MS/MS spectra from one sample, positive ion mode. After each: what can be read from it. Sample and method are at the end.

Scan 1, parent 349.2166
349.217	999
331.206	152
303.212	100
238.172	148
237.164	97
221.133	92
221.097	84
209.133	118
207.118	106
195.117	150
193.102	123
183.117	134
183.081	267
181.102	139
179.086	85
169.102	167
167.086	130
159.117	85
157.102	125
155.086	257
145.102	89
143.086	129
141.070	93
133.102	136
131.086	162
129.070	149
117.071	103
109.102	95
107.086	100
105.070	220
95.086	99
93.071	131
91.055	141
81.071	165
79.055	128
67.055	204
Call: Fragments: 183.081 C13H11O+, 155.086 C12H11+, 105.070 C8H9+. Ion formula C24H29O2+; adduct and structure open. tR 14.0 min.

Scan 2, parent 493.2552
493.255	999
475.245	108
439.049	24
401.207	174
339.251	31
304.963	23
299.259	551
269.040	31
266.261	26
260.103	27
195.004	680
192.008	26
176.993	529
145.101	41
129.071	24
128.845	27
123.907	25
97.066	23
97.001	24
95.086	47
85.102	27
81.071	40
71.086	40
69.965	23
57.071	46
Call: Peaks explained: 401.207 C18H35NaO6P+, 299.259 C18H35O3+, 195.004 C3H9NaO6P+, 176.993 C3H7NaO5P+. [M+Na]+ of LPG 15:0, C21H43O9P. tR 14.4 min.

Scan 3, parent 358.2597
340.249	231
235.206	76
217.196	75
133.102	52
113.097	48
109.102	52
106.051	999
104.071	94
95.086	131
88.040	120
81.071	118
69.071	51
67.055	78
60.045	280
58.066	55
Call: Main product ions: 340.249 C19H34NO4+, 106.051 C3H8NO3+, 95.086 C7H11+, 60.045 C2H6NO+. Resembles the [M+H]+ spectrum of 3-hydroxylauroyl serine (CCCCCCCCCC(O)CC(=O)NC(CO)C(=O)O, m/z 304.2118); the precursor differs by +C4H6. Likely C19H35NO5, observed as [M+H]+. The link is tentative. tR 14.2 min.

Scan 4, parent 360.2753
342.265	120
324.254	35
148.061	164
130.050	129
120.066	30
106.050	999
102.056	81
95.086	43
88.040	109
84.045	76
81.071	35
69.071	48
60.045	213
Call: Main product ions: 342.265 C19H36NO4+, 148.061 C5H10NO4+, 130.050 C5H8NO3+, 106.050 C3H8NO3+, 88.040 C3H6NO2+, 60.045 C2H6NO+. Ion C19H38NO5+, likely [M+H]+ of C19H37NO5; structure open. Class: Carboxylic acids and derivatives. tR 14.3 min.

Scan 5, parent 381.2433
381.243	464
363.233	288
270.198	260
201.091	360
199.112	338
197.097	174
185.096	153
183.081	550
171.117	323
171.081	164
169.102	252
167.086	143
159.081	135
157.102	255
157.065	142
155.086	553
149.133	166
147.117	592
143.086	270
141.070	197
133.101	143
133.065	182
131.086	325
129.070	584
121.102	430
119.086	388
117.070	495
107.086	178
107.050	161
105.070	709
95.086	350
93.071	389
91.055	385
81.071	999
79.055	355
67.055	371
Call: Fragment formulas: 105.070 C8H9+, 81.071 C6H9+. Ion formula C25H33O3+; adduct and structure open. tR 14.4 min.

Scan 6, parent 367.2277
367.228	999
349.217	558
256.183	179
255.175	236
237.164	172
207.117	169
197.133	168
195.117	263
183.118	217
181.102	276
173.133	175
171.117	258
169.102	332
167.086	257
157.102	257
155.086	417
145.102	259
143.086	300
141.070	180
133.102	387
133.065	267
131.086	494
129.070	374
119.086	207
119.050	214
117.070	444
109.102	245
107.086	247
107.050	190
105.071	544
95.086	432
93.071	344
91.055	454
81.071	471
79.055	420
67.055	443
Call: Assigned ions: 349.217 C24H29O2+, 105.071 C8H9+. Ion formula C24H31O3+; adduct and structure open. tR 14.2 min.

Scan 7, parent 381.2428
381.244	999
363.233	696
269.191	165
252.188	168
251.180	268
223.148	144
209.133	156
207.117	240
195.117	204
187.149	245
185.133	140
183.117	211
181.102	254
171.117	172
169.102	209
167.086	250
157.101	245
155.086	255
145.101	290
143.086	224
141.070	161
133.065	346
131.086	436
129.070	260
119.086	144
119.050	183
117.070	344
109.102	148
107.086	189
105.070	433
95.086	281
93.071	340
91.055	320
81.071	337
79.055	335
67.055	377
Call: Main product ions: 363.233 C25H31O2+, 131.086 C10H11+, 105.070 C8H9+. Ion formula C25H33O3+; adduct and structure open. tR 14.0 min.

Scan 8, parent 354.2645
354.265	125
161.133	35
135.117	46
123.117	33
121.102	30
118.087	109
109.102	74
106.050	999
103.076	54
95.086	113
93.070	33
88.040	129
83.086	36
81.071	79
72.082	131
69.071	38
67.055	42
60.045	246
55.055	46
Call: Fragment formulas: 106.050 C3H8NO3+, 60.045 C2H6NO+. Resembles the [M+H]+ spectrum of FA 15:1 amide of serine (m/z 328.2482); the precursor differs by +C2H2. So [M+H]+ of C20H35NO4. Reads as C2H2 more (two carbons and a double bond). The formula is firmer than the structure. tR 14.6 min.

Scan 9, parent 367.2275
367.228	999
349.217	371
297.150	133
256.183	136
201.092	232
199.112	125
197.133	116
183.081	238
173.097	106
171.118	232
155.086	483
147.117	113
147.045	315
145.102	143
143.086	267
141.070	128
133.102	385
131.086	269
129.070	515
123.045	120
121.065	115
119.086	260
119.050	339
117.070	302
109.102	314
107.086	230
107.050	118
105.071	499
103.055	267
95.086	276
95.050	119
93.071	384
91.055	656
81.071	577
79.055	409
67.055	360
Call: Assigned ions: 155.086 C12H11+, 129.070 C10H9+, 105.071 C8H9+, 91.055 C7H7+, 81.071 C6H9+, 79.055 C6H7+. Ion formula C24H31O3+; adduct and structure open. tR 14.8 min.
Ranked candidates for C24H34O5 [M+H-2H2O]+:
- Macrolactin A, CC1CCCC=CC=CC(O)CC(O)CC=CC=CC(O)CC=CC=CC(=O)O1 (0.22)
- not listed (0.78)

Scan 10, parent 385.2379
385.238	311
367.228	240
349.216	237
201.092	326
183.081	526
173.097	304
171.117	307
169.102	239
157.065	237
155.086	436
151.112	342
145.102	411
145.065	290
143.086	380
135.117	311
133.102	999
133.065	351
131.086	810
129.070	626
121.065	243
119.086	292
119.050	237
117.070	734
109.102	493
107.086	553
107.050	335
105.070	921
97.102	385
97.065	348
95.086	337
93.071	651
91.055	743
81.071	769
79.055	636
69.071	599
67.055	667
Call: Main product ions: 133.102 C10H13+, 131.086 C10H11+, 105.070 C8H9+. Ion formula C24H33O4+; adduct and structure open. tR 14.0 min.
Ranked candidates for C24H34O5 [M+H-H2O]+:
- macrolactin F, CC1CCCC=CCCC(=O)CC(O)CC=CC=CC(O)CC=CC=CC(=O)O1 (0.11)
- CCC1CCCC(O)C(C)C(=O)C=CC=CCC(O)CC=CC=CC=CC(=O)O1 (0.05)
- not listed (0.84)

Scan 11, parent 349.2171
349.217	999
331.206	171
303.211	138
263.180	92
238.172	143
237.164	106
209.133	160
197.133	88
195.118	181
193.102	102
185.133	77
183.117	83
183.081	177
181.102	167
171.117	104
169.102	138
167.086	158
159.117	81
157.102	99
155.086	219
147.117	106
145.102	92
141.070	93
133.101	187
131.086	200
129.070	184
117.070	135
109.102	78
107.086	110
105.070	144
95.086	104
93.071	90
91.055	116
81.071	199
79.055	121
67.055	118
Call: Peaks explained: 155.086 C12H11+, 131.086 C10H11+, 81.071 C6H9+. Ion formula C24H29O2+; adduct and structure open. tR 14.3 min.

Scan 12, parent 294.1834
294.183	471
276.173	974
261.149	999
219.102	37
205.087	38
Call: No confident match or formula. tR 14.6 min.

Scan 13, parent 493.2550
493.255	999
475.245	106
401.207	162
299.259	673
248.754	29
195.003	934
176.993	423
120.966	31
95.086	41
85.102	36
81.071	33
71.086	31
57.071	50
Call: Assigned ions: 299.259 C18H35O3+, 195.003 C3H9NaO6P+. [M+Na]+ of LPG 15:0, C21H43O9P. tR 14.1 min.

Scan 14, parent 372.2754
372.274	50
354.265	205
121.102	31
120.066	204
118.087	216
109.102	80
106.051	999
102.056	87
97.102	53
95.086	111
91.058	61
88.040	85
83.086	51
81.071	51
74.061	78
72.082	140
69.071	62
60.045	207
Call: Fragment formulas: 354.265 C20H36NO4+, 118.087 C5H12NO2+, 106.051 C3H8NO3+, 60.045 C2H6NO+. Level 3: related to FA 14:1 amide of threonine, with +C2H4O (+44.0262 Da). Likely C20H37NO5, observed as [M+H]+. Treat the relationship as a lead only. tR 14.5 min.

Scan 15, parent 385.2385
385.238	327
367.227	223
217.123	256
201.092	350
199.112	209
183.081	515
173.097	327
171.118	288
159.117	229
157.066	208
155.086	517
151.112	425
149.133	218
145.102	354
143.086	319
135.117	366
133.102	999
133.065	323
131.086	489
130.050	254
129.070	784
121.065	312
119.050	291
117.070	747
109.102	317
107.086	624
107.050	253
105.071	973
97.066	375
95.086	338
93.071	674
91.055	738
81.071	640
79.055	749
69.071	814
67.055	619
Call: Fragments: 133.102 C10H13+, 105.071 C8H9+, 69.071 C5H9+. Ion formula C24H33O4+; adduct and structure open. tR 14.3 min.
Ranked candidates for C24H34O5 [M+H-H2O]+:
- macrolactin F, CC1CCCC=CCCC(=O)CC(O)CC=CC=CC(O)CC=CC=CC(=O)O1 (0.11)
- CCC1CCCC(O)C(C)C(=O)C=CC=CCC(O)CC=CC=CC=CC(=O)O1 (0.05)
- not listed (0.84)

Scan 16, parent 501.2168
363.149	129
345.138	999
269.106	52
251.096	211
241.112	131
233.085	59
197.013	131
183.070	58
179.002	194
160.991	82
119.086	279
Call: Unknown. tR 13.9 min.

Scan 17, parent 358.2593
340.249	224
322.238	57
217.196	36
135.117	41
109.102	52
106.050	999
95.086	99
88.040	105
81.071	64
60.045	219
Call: Main product ions: 340.249 C19H34NO4+, 106.050 C3H8NO3+, 88.040 C3H6NO2+, 60.045 C2H6NO+. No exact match. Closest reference: 3-hydroxyhexadecanoyl serine, CCCCCCCCCCCCCC(O)CC(=O)NC(CO)C(=O)O ([M+H]+ 360.2744), shifted by -2.0157 (-H2). Formula C19H35NO5, [M+H]+. Probably two fewer hydrogens (one more ring or double bond); the site is not known. tR 13.9 min.

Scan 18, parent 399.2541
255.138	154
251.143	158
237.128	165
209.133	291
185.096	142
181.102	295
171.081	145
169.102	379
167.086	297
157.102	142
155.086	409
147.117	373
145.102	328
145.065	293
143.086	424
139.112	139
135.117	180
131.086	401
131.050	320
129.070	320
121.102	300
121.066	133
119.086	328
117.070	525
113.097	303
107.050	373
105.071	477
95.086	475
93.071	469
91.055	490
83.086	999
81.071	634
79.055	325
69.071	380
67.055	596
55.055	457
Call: Peaks explained: 83.086 C6H11+, 81.071 C6H9+. Ion formula C25H35O4+; adduct and structure open. tR 14.3 min.

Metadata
Organism or sample type: Bacillus amyloliquefaciens
Acquired on: Q Exactive
Preparation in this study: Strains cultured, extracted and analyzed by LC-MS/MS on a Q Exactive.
Sample: strain: GZYCT-4
Project: Tiny Earth JGI strains Batch 1
